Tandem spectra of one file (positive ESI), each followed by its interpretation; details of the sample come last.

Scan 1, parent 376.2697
strong (>30%): 81.0702 [C6H9+] 95.0492 [C6H7O+] 101.0597 [C5H9O2+] 109.1012 [C8H13+] 111.0442 [C6H7O2+] 113.0597 [C6H9O2+] 115.0755 [C6H11O2+] 121.1016 [C9H13+] 129.0549 [C6H9O3+] 143.0705 [C7H11O3+] 156.1023 [C8H14NO2+] 161.0815 [C7H13O4+] 221.1534
medium (5-30%): 83.0494 [C5H7O+] 93.0701 [C7H9+] 95.0857 [C7H11+] 97.0648 [C6H9O+] 119.0856 [C9H11+] 163.1486 [C12H19+] 181.1589 [C12H21O+] 313.2174 341.2087
Best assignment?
The ion is C19H38NO6+. (p = 0.99). Retention 10.3 min.

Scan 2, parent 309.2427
strong (>30%): 145.1013 [C11H13+] 163.1120 [C11H15O+]
medium (5-30%): 81.0701 [C6H9+] 85.0650 [C5H9O+] 89.0600 93.0701 [C7H9+] 95.0857 [C7H11+] 98.9844 105.0700 [C8H9+] 107.0858 [C8H11+] 109.1014 [C8H13+] 119.0856 [C9H11+] 121.1013 [C9H13+] 133.1011 [C10H13+] 139.0157 151.0965 152.1000 159.1174 [C12H15+] 161.1327 [C12H17+] 173.1327 259.2058 [C18H27O+] 291.2321 [C19H31O2+]
Annotation?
The ion is C19H33O3+. (p = 0.99). Retention 10.3 min.

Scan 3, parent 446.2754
strong (>30%): 215.1281 [C11H19O4+] 429.2488 [C22H37O8+]
medium (5-30%): 101.0598 [C5H9O2+] 111.0442 [C6H7O2+] 129.0547 [C6H9O3+] 147.0653 [C6H11O4+] 179.1068 [C11H15O2+] 197.1173 [C11H17O3+] 301.2013 [C16H29O5+]
weak (<5%): 83.0493 133.1013 151.1119 233.1385 283.1907 [C16H27O4+] 343.1754
Best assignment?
The ion is C22H40NO8+. (p = 1.00). Retention 10.3 min.

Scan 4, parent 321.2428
strong (>30%): 93.0701 [C7H9+] 95.0857 [C7H11+] 107.0857 [C8H11+] 109.1013 [C8H13+] 121.1014 [C9H13+] 123.1169 [C9H15+] 149.1328 [C11H17+] 175.1483 [C13H19+] 303.2322 [C20H31O2+]
medium (5-30%): 81.0701 [C6H9+] 85.0650 [C5H9O+] 105.0700 [C8H9+] 119.0857 [C9H11+] 133.1012 [C10H13+] 135.1170 [C10H15+] 145.1015 [C11H13+] 147.1171 [C11H15+] 159.1171 [C12H15+] 161.1329 [C12H17+] 173.1327 [C13H17+] 285.2213 [C20H29O+] 321.2432 [precursor]
Identity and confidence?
Likely formula C20H32O3 ([M+H]+, ion C20H33O3+). Class: Prenol lipids. (p = 0.83). Retention 10.3 min.

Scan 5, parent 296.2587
strong (>30%): 81.0701 [C6H9+] 95.0856 [C7H11+] 121.1013 [C9H13+] 123.1169 [C9H15+] 141.1275 [C9H17O+] 183.1381 [C11H19O2+] 261.2217 [C18H29O+] 279.2319 [C18H31O2+] 296.2592 [precursor]
medium (5-30%): 79.0545 [C6H7+] 83.0858 [C6H11+] 93.0700 [C7H9+] 107.0857 [C8H11+] 109.1013 [C8H13+] 123.0805 [C8H11O+] 135.1170 [C10H15+] 139.1119 [C9H15O+] 156.1385 [C9H18NO+] 219.1746 [C15H23O+] 233.2265 [C17H29+] 243.2110 [C18H27+] 251.2371 [C17H31O+]
Identity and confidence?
The ion is C18H34NO2+. (p = 1.00). Retention 10.3 min.

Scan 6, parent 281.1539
strong (>30%): 175.0756 [C11H11O2+] 263.1434 [C19H19O+] 281.1539 [precursor]
medium (5-30%): 235.1121 [C17H15O+] 249.1851
weak (<5%): 81.0702 [C6H9+] 85.0650 91.0541 93.0702 95.0857 [C7H11+] 107.0858 [C8H11+] 109.1014 119.0857 121.1015 123.0806 133.1012 137.0965 147.1171 149.1327 153.0912 221.1331 [C17H17+] 248.1200
What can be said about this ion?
Likely formula C19H20O2 ([M+H]+, ion C19H21O2+). (p = 0.81). Retention 10.4 min.

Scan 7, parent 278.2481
strong (>30%): 81.0701 [C6H9+] 93.0700 [C7H9+] 95.0856 [C7H11+] 107.0856 [C8H11+] 109.1013 [C8H13+] 121.1013 [C9H13+] 123.1170 [C9H15+] 135.1169 [C10H15+] 149.1327 [C11H17+] 163.1485 [C12H19+] 243.2109 [C18H27+] 261.2217 [C18H29O+] 278.2483 [precursor]
medium (5-30%): 133.1013 [C10H13+] 137.1323 [C10H17+] 145.1013 [C11H13+] 147.1171 [C11H15+] 159.1169 161.1326 [C12H17+] 173.1326 177.1640 [C13H21+] 187.1482
What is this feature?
The ion is C18H32NO+. (p = 0.96). Retention 10.4 min.

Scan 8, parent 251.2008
strong (>30%): 85.0650 [C5H9O+] 135.1170 [C10H15+] 175.1484 [C13H19+] 191.1796 [C14H23+] 193.1589 [C13H21O+] 219.1746 [C15H23O+] 251.2012 [precursor]
medium (5-30%): 81.0701 [C6H9+] 93.0701 [C7H9+] 95.0493 [C6H7O+] 95.0857 [C7H11+] 107.0856 [C8H11+] 109.1014 [C8H13+] 119.0857 [C9H11+] 121.1013 [C9H13+] 123.1169 [C9H15+] 133.1013 [C10H13+] 145.1014 149.1328 [C11H17+] 159.1170 161.1329 [C12H17+] 201.1640 [C15H21+]
Which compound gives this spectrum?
The ion is C16H27O2+. (p = 1.00). Retention 10.4 min.

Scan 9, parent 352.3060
strong (>30%): 89.0598 133.0860 195.1228 [C8H19O5+]
medium (5-30%): 85.1014 [C6H13+] 107.0704 [C4H11O3+] 151.0967 [C6H15O4+] 177.1123 335.2796 [C18H39O5+]
What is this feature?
Likely formula C18H38O5 ([M+NH4]+, ion C18H42NO5+). Class: Organooxygen compounds. (p = 0.98). Retention 10.4 min.
Chance of each structure for C18H38O5 [M+NH4]+: 2-[2-[2-(2-decoxyethoxy)ethoxy]ethoxy]ethanol, CCCCCCCCCCOCCOCCOCCOCCO, p=0.37; 2-[2-[2-[2-(8-methylnonoxy)ethoxy]ethoxy]ethoxy]ethanol, CC(C)CCCCCCCOCCOCCOCCOCCO, p=0.05; none of these, p=0.58

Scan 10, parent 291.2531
strong (>30%): 89.0598 151.0966 [C6H15O4+]
medium (5-30%): 85.1014 [C6H13+] 133.0860
weak (<5%): 83.0857 99.1170 107.0704 [C4H11O3+]
What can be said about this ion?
The ion is C16H35O4+. (p = 1.00). Retention 10.4 min.

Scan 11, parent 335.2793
strong (>30%): 89.0599 133.0860
medium (5-30%): 85.1014 107.0704 [C4H11O3+] 151.0967 [C6H15O4+] 177.1125 195.1229 [C8H19O5+] 335.2793 [precursor]
weak (<5%): 81.0701 83.0858 [C6H11+] 87.0443 [C4H7O2+] 95.0856 97.1014 99.1169 141.1639 [C10H21+] 229.2166 [C14H29O2+]
Which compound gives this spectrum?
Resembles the [M+H]+ spectrum of Tetraethyleneglycol monobutyl ether (CCCCOCCOCCOCCOCCO, m/z 251.1853); the precursor differs by +C6H12. So [M+H]+ of C18H38O5. The scaffold is a hypothesis. Possibly an in-source product of scan 9. Retention 10.4 min.

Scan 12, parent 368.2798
strong (>30%): 273.2215 [C19H29O+] 333.2429 [C21H33O3+]
medium (5-30%): 81.0701 [C6H9+] 85.0649 [C5H9O+] 95.0858 [C7H11+] 105.0698 [C8H9+] 107.0857 [C8H11+] 109.1013 [C8H13+] 119.0858 [C9H11+] 121.1013 [C9H13+] 123.1171 [C9H15+] 133.1014 [C10H13+] 147.1168 [C11H15+] 165.1277 [C11H17O+] 168.1385 [C10H18NO+] 169.1229 [C10H17O2+] 172.1334 [C9H18NO2+] 173.1327 [C13H17+] 186.1489 [C10H20NO2+] 255.2110 [C19H27+] 301.2160 [C20H29O2+] 319.2275 [C20H31O3+]
What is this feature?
The ion is C21H38NO4+. (p = 1.00). Retention 10.5 min.

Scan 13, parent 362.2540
strong (>30%): 111.0442 [C6H7O2+] 115.0755 [C6H11O2+] 129.0547 [C6H9O3+] 143.0704 [C7H11O3+] 153.1275 [C10H17O+] 161.0811 [C7H13O4+] 185.1538 [C11H21O2+]
medium (5-30%): 83.0494 [C5H7O+] 97.0650 [C6H9O+] 101.0598 [C5H9O2+] 135.1169 [C10H15+] 147.0653 [C6H11O4+] 203.1641 [C11H23O3+] 281.1750 [C16H25O4+] 295.1905 [C17H27O4+] 299.1853 [C16H27O5+] 313.2014 [C17H29O5+] 331.2119 [C17H31O6+]
weak (<5%): 81.0702 95.0856 107.0856 345.2313
Identity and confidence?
The ion is C18H36NO6+. (p = 1.00). Retention 10.5 min.

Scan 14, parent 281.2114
strong (>30%): 153.0912 [C9H13O2+]
medium (5-30%): 81.0701 [C6H9+] 83.0858 [C6H11+] 93.0700 [C7H9+] 95.0856 [C7H11+] 97.1013 [C7H13+] 107.0857 [C8H11+] 109.0648 [C7H9O+] 109.1013 [C8H13+] 119.0855 [C9H11+] 121.1012 [C9H13+] 123.1168 [C9H15+] 133.1012 [C10H13+] 135.0803 [C9H11O+] 137.0965 [C9H13O+] 147.1167 [C11H15+] 181.1224 [C11H17O2+] 207.1171 245.2270 249.1851 [C16H25O2+] 263.1433 281.2138 [precursor]
Which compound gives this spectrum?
The ion is C17H29O3+. (p = 0.99). Retention 10.5 min.

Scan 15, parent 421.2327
strong (>30%): 421.2324 [precursor]
medium (5-30%): 146.9819 [C2H5NaO4P+] 221.0553 [C6H15NaO5P+] 321.1442 [C12H27NaO6P+]
weak (<5%): 80.9481 81.0702 [C6H9+] 85.0649 93.0698 [C7H9+] 95.0854 [C7H11+] 105.0699 107.0857 [C8H11+] 109.1011 [C8H13+] 119.0853 [C9H11+] 121.1011 [C9H13+] 131.0861 133.1013 [C10H13+] 141.0886 [C6H14NaO2+] 145.1014 149.0960 [C10H13O+] 161.1323 [C12H17+] 203.0446 [C6H13NaO4P+] 321.1063
Identity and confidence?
Likely formula C18H39O7P ([M+Na]+, ion C18H39NaO7P+). Class: Organic phosphoric acids and derivatives. (p = 0.96). Retention 10.5 min.
Chance of each structure for C18H39O7P [M+Na]+: Tri(butoxyethyl)phosphate, CCCCOCCOP(=O)(OCCOCCCC)OCCOCCCC, p=0.17; none of these, p=0.83

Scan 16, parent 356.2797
strong (>30%): 121.0649 [C8H9O+] 165.0913 [C10H13O2+] 227.1281 [C12H19O4+]
medium (5-30%): 89.0599 93.0700 [C7H9+] 133.0861 139.0754 [C8H11O2+] 221.1540 320.2561
weak (<5%): 83.0857 [C6H11+] 95.0492 95.0855 109.1012 119.0855 123.0804 129.0910 147.0804 183.1018 209.1173 233.1902 289.2160 321.2424
Which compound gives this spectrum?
Likely formula C20H34O4 ([M+NH4]+, ion C20H38NO4+). Class: Benzene and substituted derivatives. (p = 0.96). Retention 10.5 min.
Chance of each structure for C20H34O4 [M+NH4]+: CC(C)(C)CC(C)(C)c1ccc(OCCOCCOCCO)cc1, p=0.49; none of these, p=0.51

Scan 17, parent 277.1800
strong (>30%): 95.0856 [C7H11+] 235.1695 [C15H23O2+] 277.1802 [precursor]
medium (5-30%): 81.0701 [C6H9+] 93.0701 [C7H9+] 105.0701 [C8H9+] 107.0857 [C8H11+] 109.1014 [C8H13+] 119.0854 [C9H11+] 121.1012 [C9H13+] 123.1167 [C9H15+] 131.0856 [C10H11+] 133.1012 [C10H13+] 145.1013 [C11H13+] 147.1169 [C11H15+] 149.1322 [C11H17+] 159.1174 [C12H15+] 161.1327 [C12H17+] 171.1164 [C13H15+] 179.1067 [C11H15O2+] 217.1592 [C15H21O+] 259.2057
What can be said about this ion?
Likely formula C17H24O3 ([M+H]+, ion C17H25O3+). (p = 0.80). Retention 10.5 min.

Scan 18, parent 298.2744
strong (>30%): 81.0702 [C6H9+] 83.0858 [C6H11+] 95.0856 [C7H11+] 97.1014 [C7H13+] 107.0857 [C8H11+] 109.1014 [C8H13+] 111.1170 [C8H15+] 123.1170 [C9H15+] 133.1012 [C10H13+] 141.1276 [C9H17O+] 245.2268 [C18H29+] 263.2376 [C18H31O+] 281.2477 [C18H33O2+] 298.2746 [precursor]
medium (5-30%): 119.0858 [C9H11+] 121.1014 [C9H13+] 147.1166 [C11H15+] 151.1124 [C10H15O+] 161.1325 [C12H17+] 175.1489 249.1847 253.2534 [C17H33O+]
Best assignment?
The ion is C18H36NO2+. Class: Fatty Acyls. (p = 1.00). Retention 10.5 min.

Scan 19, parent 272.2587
strong (>30%): 254.1265 254.2484 [C16H32NO+] 255.2315 [C16H31O2+] 272.2597 [precursor]
medium (5-30%): 78.0863 81.0704 [C6H9+] 90.0167 90.0551 [C3H8NO2+] 95.0857 [C7H11+] 124.1532 212.1521 214.1291 227.1753 230.2491 [C14H32NO+] 231.0670 240.2326 [C15H30NO+] 254.1621
Which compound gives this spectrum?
The ion is C16H34NO2+. (p = 0.97). Retention 10.6 min.

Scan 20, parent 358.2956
strong (>30%): 109.1013 [C8H13+] 154.1228 [C9H16NO+] 155.1068 [C9H15O2+] 172.1334 [C9H18NO2+] 173.1174 [C9H17O3+]
medium (5-30%): 75.0444 [C3H7O2+] 81.0701 [C6H9+] 93.0699 [C7H9+] 95.0856 [C7H11+] 119.0857 [C9H11+] 121.1013 [C9H13+] 137.0964 [C9H13O+] 139.1118 [C9H15O+] 156.1385 [C9H18NO+] 174.1490 [C9H20NO2+] 229.1438 [C12H21O4+] 246.1702 [C12H24NO4+]
weak (<5%): 91.0544 97.0651 111.0806 111.1171 358.2950 [precursor]
Best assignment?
The ion is C20H40NO4+. (p = 0.93). Retention 10.6 min.

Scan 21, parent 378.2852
strong (>30%): 111.0441 [C6H7O2+] 115.0754 [C6H11O2+] 129.0183 [C5H5O4+] 129.0547 [C6H9O3+] 143.0704 [C7H11O3+] 161.0810 [C7H13O4+] 185.0810 [C9H13O4+] 297.2063 [C17H29O4+]
medium (5-30%): 81.0701 [C6H9+] 83.0494 [C5H7O+] 95.0856 [C7H11+] 97.0649 [C6H9O+] 137.1325 [C10H17+] 157.0132 175.0966 [C8H15O4+] 201.1638 [C15H21+] 219.1744 247.1695 [C16H23O2+] 259.1542 265.1802 [C16H25O3+] 315.2168 [C17H31O5+] 329.2330 [C18H33O5+]
What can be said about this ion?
Likely formula C19H36O6 ([M+NH4]+, ion C19H40NO6+). (p = 0.94). Retention 10.6 min.

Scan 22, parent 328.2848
strong (>30%): 95.0856 [C7H11+] 109.1013 [C8H13+] 127.1119 [C8H15O+] 184.1698 [C11H22NO+] 200.1645 [C11H22NO2+]
medium (5-30%): 81.0701 [C6H9+] 83.0857 [C6H11+] 85.0649 [C5H9O+] 123.1171 [C9H15+] 147.1169 [C11H15+] 149.1326 [C11H17+] 161.1326 [C12H17+] 165.1277 [C11H17O+] 167.1432 [C11H19O+] 179.1436 [C12H19O+] 183.1382 [C11H19O2+] 201.1488 [C11H21O3+] 202.1805 [C11H24NO2+] 214.1802 [C12H24NO2+] 256.2275 [C15H30NO2+] 311.2584 [C19H35O3+] 328.2851 [precursor]
Which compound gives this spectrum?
The ion is C19H38NO3+. (p = 1.00). Retention 10.7 min.

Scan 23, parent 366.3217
strong (>30%): 85.1014 [C6H13+] 89.0599 349.2955 [C19H41O5+]
medium (5-30%): 83.0857 [C6H11+] 87.0442 [C4H7O2+] 87.0807 [C5H11O+] 99.1168 [C7H15+] 103.0755 [C5H11O2+] 131.1067 [C7H15O2+] 133.0860 141.1639 [C10H21+] 185.1900 [C12H25O+] 195.1229 [C8H19O5+] 229.2164 273.2427 [C16H33O3+]
weak (<5%): 97.1011 107.0704 117.0914 [C6H13O2+] 147.1017 [C7H15O3+] 209.1382 [C9H21O5+] 243.2320 287.2580 [C17H35O3+]
Annotation?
Likely formula C19H40O5 ([M+NH4]+, ion C19H44NO5+). Class: Organooxygen compounds. (p = 0.99). Retention 10.7 min.

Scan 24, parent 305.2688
strong (>30%): 85.1013 [C6H13+] 89.0599
medium (5-30%): 81.0702 [C6H9+] 83.0858 [C6H11+] 87.0442 [C4H7O2+] 90.9767 95.0857 [C7H11+] 107.0856 [C8H11+] 109.1013 [C8H13+] 119.0856 [C9H11+] 121.1014 [C9H13+] 133.1011 [C10H13+] 135.1168 [C10H15+] 137.1322 [C10H17+] 171.1169 203.0888 217.1047 227.1794 245.1903 273.1864 287.2011 287.2372
Best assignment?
Likely formula C17H36O4 ([M+H]+, ion C17H37O4+). Class: Organooxygen compounds. (p = 0.93). Retention 10.7 min.

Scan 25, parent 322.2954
strong (>30%): 85.1014 [C6H13+] 89.0599
medium (5-30%): 83.0858 [C6H11+] 103.0756 [C5H11O2+] 131.1069 [C7H15O2+] 147.1016 [C7H15O3+] 151.0965 [C6H15O4+] 229.2163 [C14H29O2+] 281.2599 305.2700 [C17H37O4+]
weak (<5%): 81.0702 87.0442 [C4H7O2+] 93.0701 95.0856 97.1014 107.0702 109.1012 119.0855 133.1012 165.1124 287.2582 [C17H35O3+] 304.2338
Which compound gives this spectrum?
Likely formula C17H36O4 ([M+NH4]+, ion C17H40NO4+). Class: Organooxygen compounds. (p = 0.96). Retention 10.7 min.
Chance of each structure for C17H36O4 [M+NH4]+: CCCCCCCCCCOCCOCCOCC(C)O (in silico), p=0.16; none of these, p=0.84

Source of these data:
Source given for the study: environmental samples
MS platform: Q Exactive
This injection: material: reef water dissolved organic matter; setting: coral reef
Title: Moorea2021 Diel PearlJam Recharge
Tags: Coral reefs, DOM
